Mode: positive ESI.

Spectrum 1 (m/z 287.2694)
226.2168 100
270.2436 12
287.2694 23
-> Ion C16H35N2O2+, likely [M+H]+ of C16H34N2O2; structure open. It comes off at 260 s.
Annotated peaks: 287.2694 C16H35N2O2+ precursor; 270.2436 C16H32NO2+; 226.2168 C14H28NO+
Possible structures for C16H34N2O2 [M+H]+ (probability): 47% N-[2-(2-hydroxyethylamino)ethyl]dodecanamide, CCCCCCCCCCCC(=O)NCCNCCO; 5% N-(2-aminoethyl)-N-(2-hydroxyethyl)dodecanamide, CCCCCCCCCCCC(=O)N(CCN)CCO; 48% not listed

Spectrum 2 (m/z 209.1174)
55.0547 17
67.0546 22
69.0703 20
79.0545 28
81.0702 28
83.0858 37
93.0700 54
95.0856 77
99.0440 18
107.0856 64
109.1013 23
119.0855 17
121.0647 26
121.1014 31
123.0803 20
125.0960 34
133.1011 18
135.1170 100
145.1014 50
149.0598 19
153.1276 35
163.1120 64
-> Composition C12H17O3+; not identified further. It comes off at 273 s.
Annotated peaks: 163.1120 C11H15O+; 153.1276 C10H17O+; 149.0598 C9H9O2+; 145.1014 C11H13+; 135.1170 C10H15+; 133.1011 C10H13+; 125.0960 C8H13O+; 123.0803 C8H11O+; 121.1014 C9H13+; 121.0647 C8H9O+; 119.0855 C9H11+; 109.1013 C8H13+; 107.0856 C8H11+; 99.0440 C5H7O2+; 95.0856 C7H11+; 93.0700 C7H9+; 83.0858 C6H11+; 81.0702 C6H9+; 79.0545 C6H7+; 69.0703 C5H9+; 67.0546 C5H7+; 55.0547 C4H7+

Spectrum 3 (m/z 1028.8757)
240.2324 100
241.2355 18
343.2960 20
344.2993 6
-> Unassigned. It comes off at 256 s.

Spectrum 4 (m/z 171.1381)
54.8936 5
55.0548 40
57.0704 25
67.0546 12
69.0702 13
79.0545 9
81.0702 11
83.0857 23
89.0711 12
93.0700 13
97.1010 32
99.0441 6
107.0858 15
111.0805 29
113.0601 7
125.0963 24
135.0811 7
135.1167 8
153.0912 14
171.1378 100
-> Composition C10H19O2+; not identified further. It comes off at 263 s.
Annotated peaks: 171.1378 C10H19O2+ precursor; 135.1167 C10H15+; 125.0963 C8H13O+; 113.0601 C6H9O2+; 111.0805 C7H11O+; 107.0858 C8H11+; 99.0441 C5H7O2+; 97.1010 C7H13+; 93.0700 C7H9+; 83.0857 C6H11+; 81.0702 C6H9+; 79.0545 C6H7+; 69.0702 C5H9+; 67.0546 C5H7+; 57.0704 C4H9+; 55.0548 C4H7+

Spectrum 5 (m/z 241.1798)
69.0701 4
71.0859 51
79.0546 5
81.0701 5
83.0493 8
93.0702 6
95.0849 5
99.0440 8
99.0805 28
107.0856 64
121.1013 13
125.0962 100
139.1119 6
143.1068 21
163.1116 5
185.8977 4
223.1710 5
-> Composition C14H25O3+; not identified further. It comes off at 248 s.
Annotated peaks: 163.1116 C11H15O+; 143.1068 C8H15O2+; 139.1119 C9H15O+; 125.0962 C8H13O+; 121.1013 C9H13+; 107.0856 C8H11+; 99.0805 C6H11O+; 99.0440 C5H7O2+; 95.0849 C7H11+; 93.0702 C7H9+; 83.0493 C5H7O+; 81.0701 C6H9+; 79.0546 C6H7+; 71.0859 C5H11+; 69.0701 C5H9+

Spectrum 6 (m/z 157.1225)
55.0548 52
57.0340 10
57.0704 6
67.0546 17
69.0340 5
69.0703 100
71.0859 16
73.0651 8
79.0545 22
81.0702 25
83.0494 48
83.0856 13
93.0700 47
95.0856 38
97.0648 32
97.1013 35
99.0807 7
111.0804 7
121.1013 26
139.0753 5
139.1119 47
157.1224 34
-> Ion C9H17O2+, likely [M+H]+ of C9H16O2; structure open. Likely class: Lactones. It comes off at 246 s.
Annotated peaks: 157.1224 C9H17O2+ precursor; 139.1119 C9H15O+; 121.1013 C9H13+; 111.0804 C7H11O+; 99.0807 C6H11O+; 97.1013 C7H13+; 97.0648 C6H9O+; 95.0856 C7H11+; 93.0700 C7H9+; 83.0856 C6H11+; 83.0494 C5H7O+; 81.0702 C6H9+; 79.0545 C6H7+; 73.0651 C4H9O+; 71.0859 C5H11+; 69.0703 C5H9+; 69.0340 C4H5O+; 67.0546 C5H7+; 57.0704 C4H9+; 57.0340 C3H5O+; 55.0548 C4H7+
Possible structures for C9H16O2 [M+H]+ (probability): 7% Hept-trans-2-en-1-yl acetate, CCCCC=CCOC(C)=O; 6% hex-2-en-1-yl propanoate, CCCC=CCOC(=O)CC; 4% Delta-nonalactone, CCCCC1CCCC(=O)O1; 3% Allyl hexanoate, C=CCOC(=O)CCCCC; 80% not listed

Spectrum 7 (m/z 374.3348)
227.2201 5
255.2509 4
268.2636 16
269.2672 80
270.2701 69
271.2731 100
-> Not annotated. It comes off at 287 s.

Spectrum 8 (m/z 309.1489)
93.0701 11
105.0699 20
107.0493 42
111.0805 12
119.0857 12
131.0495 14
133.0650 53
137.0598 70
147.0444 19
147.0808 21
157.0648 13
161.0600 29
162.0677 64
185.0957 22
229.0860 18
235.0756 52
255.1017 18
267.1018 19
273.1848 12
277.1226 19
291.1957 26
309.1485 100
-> Composition C20H21O3+; not identified further. It comes off at 265 s.
Annotated peaks: 309.1485 C20H21O3+ precursor; 277.1226 C19H17O2+; 267.1018 C17H15O3+; 255.1017 C16H15O3+; 235.0756 C16H11O2+; 229.0860 C14H13O3+; 185.0957 C13H13O+; 162.0677 C10H10O2+•; 161.0600 C10H9O2+; 157.0648 C11H9O+; 147.0808 C10H11O+; 147.0444 C9H7O2+; 137.0598 C8H9O2+; 133.0650 C9H9O+; 131.0495 C9H7O+; 119.0857 C9H11+; 111.0805 C7H11O+; 107.0493 C7H7O+; 105.0699 C8H9+; 93.0701 C7H9+

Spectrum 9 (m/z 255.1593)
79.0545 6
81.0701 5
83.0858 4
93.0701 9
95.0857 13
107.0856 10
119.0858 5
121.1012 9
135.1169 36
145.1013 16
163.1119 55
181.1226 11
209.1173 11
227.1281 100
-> Ion C14H23O4+, likely [M+H]+ of C14H22O4; structure open. It comes off at 273 s.
Annotated peaks: 227.1281 C12H19O4+; 209.1173 C12H17O3+; 181.1226 C11H17O2+; 163.1119 C11H15O+; 145.1013 C11H13+; 135.1169 C10H15+; 121.1012 C9H13+; 119.0858 C9H11+; 107.0856 C8H11+; 95.0857 C7H11+; 93.0701 C7H9+; 83.0858 C6H11+; 81.0701 C6H9+; 79.0545 C6H7+

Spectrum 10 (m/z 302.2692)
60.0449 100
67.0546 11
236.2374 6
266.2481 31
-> Ion C17H36NO3+, likely [M+H]+ of C17H35NO3; structure open. It comes off at 261 s.
Annotated peaks: 266.2481 C17H32NO+; 236.2374 C16H30N+; 67.0546 C5H7+; 60.0449 C2H6NO+
Possible structures for C17H35NO3 [M+H]+ (probability): 8% 2-dodecyl-5-(hydroxymethyl)pyrrolidine-3,4-diol, CCCCCCCCCCCCC1NC(CO)C(O)C1O; 7% CCC(O)CCCCCCCCC1CCC(O)C(CO)N1 (in silico); 4% 2-(hydroxymethyl)-6-undecylpiperidine-3,4-diol, CCCCCCCCCCCC1CC(O)C(O)C(CO)N1; 81% not listed

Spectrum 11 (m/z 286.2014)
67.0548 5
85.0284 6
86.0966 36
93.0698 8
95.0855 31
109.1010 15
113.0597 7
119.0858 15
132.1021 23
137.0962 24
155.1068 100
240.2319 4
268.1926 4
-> Composition C15H28NO4+; not identified further. Likely class: Carboxylic acids and derivatives. It comes off at 247 s.
Annotated peaks: 155.1068 C9H15O2+; 137.0962 C9H13O+; 132.1021 C6H14NO2+; 119.0858 C9H11+; 113.0597 C6H9O2+; 109.1010 C8H13+; 95.0855 C7H11+; 93.0698 C7H9+; 86.0966 C5H12N+; 85.0284 C4H5O2+; 67.0548 C5H7+

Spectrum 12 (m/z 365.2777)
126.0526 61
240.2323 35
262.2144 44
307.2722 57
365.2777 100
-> [M+Na]+ of C19H38N2O3: Lauramidopropyl betaine, CCCCCCCCCCCC(=O)NCCC[N+](C)(C)CC(=O)[O-], or an isomer much like it. Likely class: Carboxylic acids and derivatives. It comes off at 253 s.
Annotated peaks: 365.2777 C19H38N2NaO3+ precursor; 307.2722 C17H36N2NaO+; 262.2144 C15H29NNaO+; 240.2323 C15H30NO+; 126.0526 C4H9NNaO2+
Possible structures for C19H38N2O3 [M+Na]+ (probability): 94% Lauramidopropyl betaine, CCCCCCCCCCCC(=O)NCCC[N+](C)(C)CC(=O)[O-]; 6% not listed

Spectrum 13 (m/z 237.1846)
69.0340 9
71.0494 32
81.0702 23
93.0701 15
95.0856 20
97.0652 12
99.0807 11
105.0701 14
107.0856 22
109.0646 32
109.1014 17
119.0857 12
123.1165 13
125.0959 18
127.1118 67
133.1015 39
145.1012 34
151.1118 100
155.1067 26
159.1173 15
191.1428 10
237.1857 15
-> Composition C15H25O2+; not identified further. It comes off at 257 s.
Annotated peaks: 237.1857 C15H25O2+ precursor; 191.1428 C13H19O+; 159.1173 C12H15+; 155.1067 C9H15O2+; 151.1118 C10H15O+; 133.1015 C10H13+; 127.1118 C8H15O+; 125.0959 C8H13O+; 123.1165 C9H15+; 119.0857 C9H11+; 109.1014 C8H13+; 109.0646 C7H9O+; 107.0856 C8H11+; 105.0701 C8H9+; 99.0807 C6H11O+; 97.0652 C6H9O+; 95.0856 C7H11+; 93.0701 C7H9+; 81.0702 C6H9+; 71.0494 C4H7O+; 69.0340 C4H5O+

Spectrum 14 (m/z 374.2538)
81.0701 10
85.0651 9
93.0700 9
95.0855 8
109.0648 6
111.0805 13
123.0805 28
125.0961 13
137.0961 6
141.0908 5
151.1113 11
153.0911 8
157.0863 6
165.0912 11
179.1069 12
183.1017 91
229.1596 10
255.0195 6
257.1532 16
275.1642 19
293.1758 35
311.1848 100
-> Ion C19H36NO6+, likely [M+NH4]+ of C19H32O6; structure open. It comes off at 247 s.
Annotated peaks: 311.1848 C17H27O5+; 293.1758 C17H25O4+; 275.1642 C17H23O3+; 257.1532 C17H21O2+; 229.1596 C16H21O+; 183.1017 C10H15O3+; 179.1069 C11H15O2+; 165.0912 C10H13O2+; 157.0863 C8H13O3+; 153.0911 C9H13O2+; 151.1113 C10H15O+; 141.0908 C8H13O2+; 137.0961 C9H13O+; 125.0961 C8H13O+; 123.0805 C8H11O+; 111.0805 C7H11O+; 109.0648 C7H9O+; 95.0855 C7H11+; 93.0700 C7H9+; 85.0651 C5H9O+; 81.0701 C6H9+

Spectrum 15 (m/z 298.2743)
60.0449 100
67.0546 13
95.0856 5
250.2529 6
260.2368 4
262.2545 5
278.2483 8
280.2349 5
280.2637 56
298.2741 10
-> Composition C18H36NO2+; not identified further. It comes off at 275 s.
Annotated peaks: 298.2741 C18H36NO2+ precursor; 280.2637 C18H34NO+; 250.2529 C17H32N+; 95.0856 C7H11+; 67.0546 C5H7+; 60.0449 C2H6NO+

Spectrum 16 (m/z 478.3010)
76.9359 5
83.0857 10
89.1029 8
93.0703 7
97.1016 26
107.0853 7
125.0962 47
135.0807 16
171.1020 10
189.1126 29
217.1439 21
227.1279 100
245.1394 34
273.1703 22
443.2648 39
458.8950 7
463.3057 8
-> Ion C23H44NO9+, likely [M+NH4]+ of C23H40O9; structure open. Likely class: Glycerolipids. It comes off at 285 s.
Annotated peaks: 443.2648 C23H39O8+; 273.1703 C14H25O5+; 245.1394 C12H21O5+; 227.1279 C12H19O4+; 217.1439 C11H21O4+; 189.1126 C9H17O4+; 171.1020 C9H15O3+; 135.0807 C9H11O+; 125.0962 C8H13O+; 107.0853 C8H11+; 97.1016 C7H13+; 93.0703 C7H9+; 83.0857 C6H11+
Possible structures for C23H40O9 [M+NH4]+ (probability): 8% CCOC(=O)CCCCCCCC(=O)OCC(O)COC(=O)CCCCCCCC(=O)O (in silico); 6% CCOC(=O)CCCCCCCC(=O)OCC(CO)OC(=O)CCCCCCCC(=O)O (in silico); 3% CCOC(=O)CCCCCCCC(=O)OC(CO)COC(=O)CCCCCCCC(=O)O (in silico); 83% not listed

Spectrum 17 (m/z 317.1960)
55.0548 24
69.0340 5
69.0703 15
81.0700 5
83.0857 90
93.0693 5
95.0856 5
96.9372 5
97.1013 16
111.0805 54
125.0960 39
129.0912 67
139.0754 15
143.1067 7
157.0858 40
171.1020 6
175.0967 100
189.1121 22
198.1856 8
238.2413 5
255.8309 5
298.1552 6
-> Ion C16H29O6+, likely [M+H]+ of C16H28O6; structure open. It comes off at 246 s.
Annotated peaks: 189.1121 C9H17O4+; 175.0967 C8H15O4+; 171.1020 C9H15O3+; 157.0858 C8H13O3+; 143.1067 C8H15O2+; 139.0754 C8H11O2+; 129.0912 C7H13O2+; 125.0960 C8H13O+; 111.0805 C7H11O+; 97.1013 C7H13+; 95.0856 C7H11+; 93.0693 C7H9+; 83.0857 C6H11+; 81.0700 C6H9+; 69.0703 C5H9+; 69.0340 C4H5O+; 55.0548 C4H7+
Possible structures for C16H28O6 [M+H]+ (probability): 14% O=C(O)CCCCCCCOC(=O)CCCCCCC(=O)O (in silico); 4% CCC(CCCC(=O)O)COC(=O)CCCCCCC(=O)O (in silico); 82% not listed

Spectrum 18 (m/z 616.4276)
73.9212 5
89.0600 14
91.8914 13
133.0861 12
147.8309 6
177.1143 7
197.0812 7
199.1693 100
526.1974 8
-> Ion C29H62NO12+, likely [M+NH4]+ of C29H58O12; structure open. It comes off at 287 s.
Annotated peaks: 199.1693 C12H23O2+; 197.0812 C10H13O4+; 133.0861 C6H13O3+; 89.0600 C4H9O2+

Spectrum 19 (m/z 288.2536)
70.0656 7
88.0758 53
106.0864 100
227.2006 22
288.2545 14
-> Putatively Lauryl diethanolamide (C16H33NO3, [M+H]+): N(CCO)(CCO)C(=O)CCCCCCCCCCC Chain, branch and double-bond positions are not determined. Compound class: Lipids and lipid-like molecules > Fatty Acyls. It comes off at 283 s.
Annotated peaks: 288.2545 C16H34NO3+ precursor; 227.2006 C14H27O2+; 106.0864 C4H12NO2+; 88.0758 C4H10NO+; 70.0656 C4H8N+

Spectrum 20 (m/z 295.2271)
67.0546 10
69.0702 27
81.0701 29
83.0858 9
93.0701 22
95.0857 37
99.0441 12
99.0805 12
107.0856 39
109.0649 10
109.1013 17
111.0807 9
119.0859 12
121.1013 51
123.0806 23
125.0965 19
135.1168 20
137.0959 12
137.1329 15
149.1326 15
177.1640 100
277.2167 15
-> Composition C18H31O3+; not identified further. It comes off at 263 s.
Annotated peaks: 277.2167 C18H29O2+; 177.1640 C13H21+; 149.1326 C11H17+; 137.1329 C10H17+; 137.0959 C9H13O+; 135.1168 C10H15+; 125.0965 C8H13O+; 123.0806 C8H11O+; 121.1013 C9H13+; 119.0859 C9H11+; 111.0807 C7H11O+; 109.1013 C8H13+; 109.0649 C7H9O+; 107.0856 C8H11+; 99.0805 C6H11O+; 99.0441 C5H7O2+; 95.0857 C7H11+; 93.0701 C7H9+; 83.0858 C6H11+; 81.0701 C6H9+; 69.0702 C5H9+; 67.0546 C5H7+

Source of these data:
Species: Homo sapiens
Instrument: Q Exactive
Study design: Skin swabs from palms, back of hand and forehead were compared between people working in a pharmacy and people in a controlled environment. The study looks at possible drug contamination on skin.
Material: skin swab
Dataset: Pharm vs Control Skin study
Tags: Skin, Metabolomics, Drugs
